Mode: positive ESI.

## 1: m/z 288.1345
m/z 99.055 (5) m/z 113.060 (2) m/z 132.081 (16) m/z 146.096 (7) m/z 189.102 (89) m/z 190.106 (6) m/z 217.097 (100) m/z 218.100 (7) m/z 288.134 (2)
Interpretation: Ion formula probably C15H18N3O3+. (p = 0.65). Observed at 258 s.
Fragment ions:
- 99.055 = C4H7N2O+
- 132.081 = C9H10N+
- 146.096 = C10H12N+
- 189.102 = C11H13N2O+
- 217.097 = C12H13N2O2+
- 288.134 = precursor

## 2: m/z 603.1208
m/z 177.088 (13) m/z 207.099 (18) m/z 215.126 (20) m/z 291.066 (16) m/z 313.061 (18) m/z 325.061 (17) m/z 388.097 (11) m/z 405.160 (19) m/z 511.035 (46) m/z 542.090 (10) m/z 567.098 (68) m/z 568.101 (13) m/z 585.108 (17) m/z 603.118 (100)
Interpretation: Level 4: C27H19FN8O6S | [M+H]+. Observed at 261 s.
Fragment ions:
- 177.088 = C7H9N6+
- 207.099 = C8H11N6O+
- 542.090 = C25H16N7O6S+
- 567.098 = C27H17N7O6S+•
- 585.108 = C27H18FN8O5S+
- 603.118 = precursor

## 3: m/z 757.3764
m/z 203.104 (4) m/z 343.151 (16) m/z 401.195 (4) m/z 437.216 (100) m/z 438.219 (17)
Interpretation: Unassigned. Observed at 272 s.

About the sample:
Organism: Alternaria
MS platform: Q Exactive
Sample: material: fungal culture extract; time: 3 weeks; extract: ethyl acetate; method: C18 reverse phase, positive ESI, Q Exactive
Project: Chemical and Genetic Fungal Diversity
Tags: LCMS, ALTERNARIA
